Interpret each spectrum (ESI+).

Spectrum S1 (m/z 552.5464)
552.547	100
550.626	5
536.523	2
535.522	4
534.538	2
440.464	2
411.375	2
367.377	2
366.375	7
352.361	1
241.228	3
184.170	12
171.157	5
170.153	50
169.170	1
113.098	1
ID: C34H70N3O2+; most likely C34H69N3O2 as [M+H]+. No structure assigned. Class: Fatty Acyls. Confidence 0.79. Eluted at 9.3 min.
Assigned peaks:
552.547 C34H70N3O2+ (precursor)
535.522 C34H67N2O2+ (loss of NH3)
366.375 C24H48NO+
241.228 C14H29N2O+
184.170 C11H22NO+
170.153 C10H20NO+
Ranked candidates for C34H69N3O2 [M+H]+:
CCCCCCCCCCCCCCCCCCCC(=O)NCCCCNCCCNC(=O)CCCCCC (in silico) 0.12
other 0.88

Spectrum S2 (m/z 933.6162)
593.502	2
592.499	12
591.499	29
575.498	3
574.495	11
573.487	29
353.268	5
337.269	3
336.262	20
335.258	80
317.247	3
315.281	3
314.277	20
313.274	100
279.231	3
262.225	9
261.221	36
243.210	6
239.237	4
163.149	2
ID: Unknown. Eluted at 9.3 min.

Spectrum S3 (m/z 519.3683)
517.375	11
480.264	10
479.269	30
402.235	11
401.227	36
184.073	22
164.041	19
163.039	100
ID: Unknown. Eluted at 9.3 min.

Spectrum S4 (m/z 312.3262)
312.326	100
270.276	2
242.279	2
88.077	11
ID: The ion is C20H42NO+. Confidence 0.99. Eluted at 9.4 min.
Assigned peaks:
312.326 C20H42NO+ (precursor)
88.077 C4H10NO+
Ranked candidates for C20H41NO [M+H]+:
4-hexadecylmorpholine, CCCCCCCCCCCCCCCCN1CCOCC1 0.07
N-hexadecylbutanamide, CCCCCCCCCCCCCCCCNC(=O)CCC 0.06
N-hexadecyl-2-methylpropanamide, CCCCCCCCCCCCCCCCNC(=O)C(C)C 0.03
Icosanamide, CCCCCCCCCCCCCCCCCCCC(N)=O 0.03
other 0.81

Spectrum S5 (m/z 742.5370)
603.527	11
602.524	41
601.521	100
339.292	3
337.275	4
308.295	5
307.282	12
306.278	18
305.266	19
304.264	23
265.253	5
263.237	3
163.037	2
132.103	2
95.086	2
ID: phosphatidylethanolamine; PE 36:3; C41H76NO8P; [M+H]+. Eluted at 9.4 min.
Assigned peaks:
601.521 C39H69O4+
308.295 C20H38NO+
306.278 C20H36NO+
304.264 C20H34NO+
265.253 C18H33O+

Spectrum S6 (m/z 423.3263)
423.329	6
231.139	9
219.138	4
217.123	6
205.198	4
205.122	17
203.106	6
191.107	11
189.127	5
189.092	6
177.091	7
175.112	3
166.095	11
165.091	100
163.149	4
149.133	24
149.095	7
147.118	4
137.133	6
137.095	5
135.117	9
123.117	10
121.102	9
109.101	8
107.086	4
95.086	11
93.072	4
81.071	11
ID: The ion is C29H43O2+. Confidence 1.00. Eluted at 9.6 min.
Assigned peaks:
423.329 C29H43O2+ (precursor)
231.139 C15H19O2+
219.138 C14H19O2+
217.123 C14H17O2+
205.122 C13H17O2+
203.106 C13H15O2+
191.107 C12H15O2+
189.127 C13H17O+
189.092 C12H13O2+
177.091 C11H13O2+
165.091 C10H13O2+
163.149 C12H19+
149.133 C11H17+
147.118 C11H15+
137.133 C10H17+
135.117 C10H15+
123.117 C9H15+
121.102 C9H13+
109.101 C8H13+
107.086 C8H11+
95.086 C7H11+
Ranked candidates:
Vatiquinone, CC(C)=CCCC(C)=CCCC(C)=CCCC(C)(O)CCC1=C(C)C(=O)C(C)=C(C)C1=O as [M+H-H2O]+ 0.30
CC(C)=CCCC(C)=CC=CC(C)=CCCC1(C)CCc2c(C)c(O)c(C)c(C)c2O1 as [M+H]+ 0.10
other 0.60

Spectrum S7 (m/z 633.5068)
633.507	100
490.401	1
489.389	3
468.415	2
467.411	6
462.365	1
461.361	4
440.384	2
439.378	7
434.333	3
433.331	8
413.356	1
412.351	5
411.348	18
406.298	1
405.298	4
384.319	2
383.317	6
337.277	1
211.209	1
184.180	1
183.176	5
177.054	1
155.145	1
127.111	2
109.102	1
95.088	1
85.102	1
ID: C37H70NaO6+; most likely C37H70O6 as [M+Na]+. No structure assigned. Class: Glycerolipids. Confidence 0.99. Eluted at 9.6 min.
Assigned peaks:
633.507 C37H70NaO6+ (precursor)
461.361 C27H50NaO4+
433.331 C25H46NaO4+
405.298 C23H42NaO4+
383.317 C23H43O4+
183.176 C12H23O+
177.054 C10H9O3+
127.111 C8H15O+
109.102 C8H13+
85.102 C6H13+

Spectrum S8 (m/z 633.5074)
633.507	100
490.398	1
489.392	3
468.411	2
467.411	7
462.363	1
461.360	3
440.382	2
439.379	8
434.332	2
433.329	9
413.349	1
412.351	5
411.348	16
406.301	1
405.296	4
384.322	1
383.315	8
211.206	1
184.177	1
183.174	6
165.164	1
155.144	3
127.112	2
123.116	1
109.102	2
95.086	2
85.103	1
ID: C37H70NaO6+; most likely C37H70O6 as [M+Na]+. No structure assigned. Class: Glycerolipids. Confidence 0.99. Eluted at 9.7 min.
Assigned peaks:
633.507 C37H70NaO6+ (precursor)
489.392 C29H54NaO4+
461.360 C27H50NaO4+
433.329 C25H46NaO4+
411.348 C25H47O4+
211.206 C14H27O+
183.174 C12H23O+
165.164 C12H21+
155.144 C10H19O+
127.112 C8H15O+
109.102 C8H13+
95.086 C7H11+

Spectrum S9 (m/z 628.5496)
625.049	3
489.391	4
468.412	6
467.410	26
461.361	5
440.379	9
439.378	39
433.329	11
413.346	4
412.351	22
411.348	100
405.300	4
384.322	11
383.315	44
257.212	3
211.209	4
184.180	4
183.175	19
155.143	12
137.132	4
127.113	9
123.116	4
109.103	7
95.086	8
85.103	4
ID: Level 3: TG 34:0 | C37H70O6 | [M+NH4]+. Eluted at 9.7 min.
Assigned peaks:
467.410 C29H55O4+
439.378 C27H51O4+
411.348 C25H47O4+
383.315 C23H43O4+
183.175 C12H23O+
155.143 C10H19O+
127.113 C8H15O+
95.086 C7H11+

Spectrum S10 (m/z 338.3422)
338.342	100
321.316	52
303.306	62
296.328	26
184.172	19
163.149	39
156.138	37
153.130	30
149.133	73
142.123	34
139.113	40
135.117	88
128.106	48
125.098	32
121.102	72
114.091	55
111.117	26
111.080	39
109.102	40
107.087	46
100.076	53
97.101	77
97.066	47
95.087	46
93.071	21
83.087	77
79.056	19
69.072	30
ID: The ion is C22H44NO+. Class: Fatty Acyls. Confidence 1.00. Eluted at 9.7 min.
Assigned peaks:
338.342 C22H44NO+ (precursor)
321.316 C22H41O+ (loss of NH3)
303.306 C22H39+ (loss of H2O + NH3)
163.149 C12H19+
156.138 C9H18NO+
149.133 C11H17+
142.123 C8H16NO+
135.117 C10H15+
121.102 C9H13+
114.091 C6H12NO+
111.117 C8H15+
111.080 C7H11O+
109.102 C8H13+
107.087 C8H11+
100.076 C5H10NO+
97.101 C7H13+
97.066 C6H9O+
95.087 C7H11+
93.071 C7H9+
83.087 C6H11+

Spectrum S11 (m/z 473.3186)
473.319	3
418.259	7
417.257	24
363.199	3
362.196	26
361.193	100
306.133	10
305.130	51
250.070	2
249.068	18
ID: C29H46O3P+; most likely C29H45O3P as [M+H]+. No structure assigned. Confidence 0.94. Eluted at 9.8 min.
Assigned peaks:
473.319 C29H46O3P+ (precursor)
417.257 C25H38O3P+ (loss of C4H8)
361.193 C21H30O3P+
305.130 C17H22O3P+
249.068 C13H14O3P+
Ranked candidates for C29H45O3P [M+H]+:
CC(C)(C)c1ccc(OP(C)(=O)Oc2ccc(C(C)(C)C)cc2C(C)(C)C)c(C(C)(C)C)c1 0.25
bis(2,4-ditert-butylphenyl) methyl phosphite, COP(Oc1ccc(C(C)(C)C)cc1C(C)(C)C)Oc1ccc(C(C)(C)C)cc1C(C)(C)C 0.14
Cc1cc(C(C)(C)C)c(OP(O)Oc2ccc(C(C)(C)C)cc2C(C)(C)C)c(C(C)(C)C)c1 0.11
other 0.50

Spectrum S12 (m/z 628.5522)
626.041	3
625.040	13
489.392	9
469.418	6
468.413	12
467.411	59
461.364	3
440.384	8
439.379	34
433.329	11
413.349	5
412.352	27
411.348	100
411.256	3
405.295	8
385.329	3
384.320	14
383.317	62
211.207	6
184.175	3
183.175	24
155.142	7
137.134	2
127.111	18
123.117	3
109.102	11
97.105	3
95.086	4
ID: triacylglycerol; TG 34:0; C37H70O6; [M+NH4]+. Sum composition; the individual chains are not resolved. Eluted at 9.9 min.
Assigned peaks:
467.411 C29H55O4+
439.379 C27H51O4+
411.348 C25H47O4+
383.317 C23H43O4+
211.207 C14H27O+
183.175 C12H23O+
109.102 C8H13+
95.086 C7H11+

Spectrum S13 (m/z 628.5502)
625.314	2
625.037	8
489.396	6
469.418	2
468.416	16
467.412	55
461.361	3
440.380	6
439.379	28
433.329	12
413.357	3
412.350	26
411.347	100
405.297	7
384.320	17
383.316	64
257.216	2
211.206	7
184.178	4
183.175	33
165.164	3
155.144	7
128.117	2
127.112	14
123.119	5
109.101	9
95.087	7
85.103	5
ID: [M+NH4]+ of TG 34:0, C37H70O6 (rule-based lipid annotation). Eluted at 9.9 min.
Assigned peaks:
467.412 C29H55O4+
439.379 C27H51O4+
411.347 C25H47O4+
383.316 C23H43O4+
211.206 C14H27O+
183.175 C12H23O+
155.144 C10H19O+
127.112 C8H15O+
109.101 C8H13+
95.087 C7H11+

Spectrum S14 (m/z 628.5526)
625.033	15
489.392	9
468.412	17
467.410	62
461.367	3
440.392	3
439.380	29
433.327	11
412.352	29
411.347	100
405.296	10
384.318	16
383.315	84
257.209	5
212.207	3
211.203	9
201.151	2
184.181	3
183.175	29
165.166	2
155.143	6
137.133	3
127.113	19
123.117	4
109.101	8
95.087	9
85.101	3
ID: Level 3: TG 34:0 | C37H70O6 | [M+NH4]+. Only the total of carbons and double bonds is known. Eluted at 9.9 min.
Assigned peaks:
467.410 C29H55O4+
439.380 C27H51O4+
411.347 C25H47O4+
383.315 C23H43O4+
183.175 C12H23O+
155.143 C10H19O+
127.113 C8H15O+
123.117 C9H15+
109.101 C8H13+
95.087 C7H11+

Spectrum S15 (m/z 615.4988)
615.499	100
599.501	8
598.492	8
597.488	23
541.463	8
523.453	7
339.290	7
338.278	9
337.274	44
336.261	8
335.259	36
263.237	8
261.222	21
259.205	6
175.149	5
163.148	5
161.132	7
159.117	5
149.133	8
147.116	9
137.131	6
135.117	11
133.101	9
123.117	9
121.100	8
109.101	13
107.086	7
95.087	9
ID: Ion formula probably C39H67O5+. Eluted at 10.0 min.
Assigned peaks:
615.499 C39H67O5+ (precursor)
597.488 C39H65O4+ (loss of H2O)
541.463 C36H61O3+ (loss of C3H6O2)
523.453 C36H59O2+ (loss of C3H8O3)
339.290 C21H39O3+
337.274 C21H37O3+
335.259 C21H35O3+
263.237 C18H31O+
261.222 C18H29O+
259.205 C18H27O+
175.149 C13H19+
163.148 C12H19+
161.132 C12H17+
159.117 C12H15+
149.133 C11H17+
135.117 C10H15+
133.101 C10H13+
123.117 C9H15+
109.101 C8H13+
107.086 C8H11+

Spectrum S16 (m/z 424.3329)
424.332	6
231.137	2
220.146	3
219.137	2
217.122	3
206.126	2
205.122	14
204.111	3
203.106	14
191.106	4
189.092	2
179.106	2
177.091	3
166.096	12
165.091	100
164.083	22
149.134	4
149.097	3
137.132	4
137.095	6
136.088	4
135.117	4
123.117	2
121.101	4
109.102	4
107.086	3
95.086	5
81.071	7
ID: Formula only (level 4): ion C29H44O2+; adduct uncertain. Eluted at 10.1 min.
Assigned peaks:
424.332 C29H44O2+ (precursor)
205.122 C13H17O2+
203.106 C13H15O2+
191.106 C12H15O2+
165.091 C10H13O2+
164.083 C10H12O2+•
121.101 C9H13+
109.102 C8H13+
95.086 C7H11+
81.071 C6H9+

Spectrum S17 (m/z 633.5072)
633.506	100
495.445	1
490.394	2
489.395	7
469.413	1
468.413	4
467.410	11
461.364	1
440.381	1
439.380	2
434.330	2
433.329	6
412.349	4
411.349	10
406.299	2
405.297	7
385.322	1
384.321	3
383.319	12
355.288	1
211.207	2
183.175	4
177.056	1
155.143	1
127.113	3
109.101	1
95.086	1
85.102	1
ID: C37H70NaO6+; most likely C37H70O6 as [M+Na]+. No structure assigned. Class: Glycerolipids. Confidence 0.98. Eluted at 10.1 min.
Assigned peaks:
633.506 C37H70NaO6+ (precursor)
495.445 C31H59O4+
489.395 C29H54NaO4+
461.364 C27H50NaO4+
439.380 C27H51O4+
433.329 C25H46NaO4+
411.349 C25H47O4+
405.297 C23H42NaO4+
383.319 C23H43O4+
211.207 C14H27O+
183.175 C12H23O+
177.056 C10H9O3+
155.143 C10H19O+
127.113 C8H15O+
109.101 C8H13+
95.086 C7H11+
85.102 C6H13+

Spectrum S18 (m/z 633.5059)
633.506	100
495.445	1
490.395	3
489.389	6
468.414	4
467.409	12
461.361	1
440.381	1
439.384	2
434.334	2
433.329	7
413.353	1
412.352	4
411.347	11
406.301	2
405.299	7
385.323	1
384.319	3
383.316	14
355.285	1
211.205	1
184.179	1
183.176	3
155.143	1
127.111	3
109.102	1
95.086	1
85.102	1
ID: C37H70NaO6+; most likely C37H70O6 as [M+Na]+. No structure assigned. Class: Glycerolipids. Confidence 0.98. Eluted at 10.2 min.
Assigned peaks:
633.506 C37H70NaO6+ (precursor)
495.445 C31H59O4+
461.361 C27H50NaO4+
433.329 C25H46NaO4+
405.299 C23H42NaO4+
155.143 C10H19O+
127.111 C8H15O+
109.102 C8H13+
95.086 C7H11+

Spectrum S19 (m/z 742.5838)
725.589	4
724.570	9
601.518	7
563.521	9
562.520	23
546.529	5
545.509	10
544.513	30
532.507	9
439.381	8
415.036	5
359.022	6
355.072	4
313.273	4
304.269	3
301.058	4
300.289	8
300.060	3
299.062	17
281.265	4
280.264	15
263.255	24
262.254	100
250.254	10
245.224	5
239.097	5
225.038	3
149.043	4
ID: C42H80NO9+; most likely C42H79NO9 as [M+H]+. No structure assigned. Confidence 0.96. Eluted at 10.5 min.
Assigned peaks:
724.570 C42H78NO8+ (loss of H2O)
601.518 C39H69O4+
563.521 C40H67O+
562.520 C36H68NO3+
546.529 C36H68NO2+
545.509 C40H65+
544.513 C36H66NO2+
439.381 C27H51O4+
300.289 C18H38NO2+
280.264 C18H34NO+
262.254 C18H32N+
250.254 C17H32N+

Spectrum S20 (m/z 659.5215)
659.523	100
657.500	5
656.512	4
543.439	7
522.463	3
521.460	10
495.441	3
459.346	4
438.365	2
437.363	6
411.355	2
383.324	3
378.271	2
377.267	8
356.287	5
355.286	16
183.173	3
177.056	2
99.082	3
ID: C39H72NaO6+; most likely C39H72O6 as [M+Na]+. No structure assigned. Class: Glycerolipids. Confidence 0.97. Eluted at 10.5 min.
Assigned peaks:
659.523 C39H72NaO6+ (precursor)
543.439 C33H60NaO4+
521.460 C33H61O4+
459.346 C27H48NaO4+
377.267 C21H38NaO4+
355.286 C21H39O4+
177.056 C10H9O3+

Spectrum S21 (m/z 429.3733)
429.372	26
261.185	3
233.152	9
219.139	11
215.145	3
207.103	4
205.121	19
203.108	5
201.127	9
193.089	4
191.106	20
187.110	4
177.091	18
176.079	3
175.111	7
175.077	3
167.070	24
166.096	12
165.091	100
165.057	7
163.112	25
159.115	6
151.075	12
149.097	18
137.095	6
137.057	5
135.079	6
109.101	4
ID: The ion is C29H49O2+. Class: Prenol lipids. Confidence 0.99. Eluted at 10.7 min.
Assigned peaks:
429.372 C29H49O2+ (precursor)
219.139 C14H19O2+
203.108 C13H15O2+
201.127 C14H17O+
191.106 C12H15O2+
177.091 C11H13O2+
165.091 C10H13O2+
163.112 C11H15O+
151.075 C9H11O2+
149.097 C10H13O+
109.101 C8H13+
Ranked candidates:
Cc1c(C)c2c(c(C)c1O)C=CC(C)(CCCC(C)CCCC(C)CCCC(C)C)O2 as [M+H]+ 0.12
Tocopherylquinone, CC1=C(C)C(=O)C(CCC(C)(O)CCCC(C)CCCC(C)CCCC(C)C)=C(C)C1=O as [M+H-H2O]+ 0.09
Cc1c(C)c2c(c(C)c1O)CCC(C)(CCCC(C)CCCC(C)CCCC(C)(C)O)O2 as [M+H-H2O]+ 0.04
13-hydroxy-alpha-tocopherol, Cc1c(C)c2c(c(C)c1O)CCC(C)(CCCC(C)CCCC(C)CCCC(C)CO)O2 as [M+H-H2O]+ 0.03
other 0.72

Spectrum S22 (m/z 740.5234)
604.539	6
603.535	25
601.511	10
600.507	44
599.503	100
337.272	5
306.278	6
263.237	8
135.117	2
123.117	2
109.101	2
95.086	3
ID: PE 36:4, C41H74NO8P, [M+H]+; phosphatidylethanolamine by its class-specific fragments. Eluted at 10.7 min.
Assigned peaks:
603.535 C39H71O4+
599.503 C39H67O4+
263.237 C18H31O+

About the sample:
Source given for the study: food metagenome
Instrument: maXis
Extract: ethanol
Material: food and beverage
Method: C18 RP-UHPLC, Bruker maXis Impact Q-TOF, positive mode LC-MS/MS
Project: Global Foodomics dataset 3500
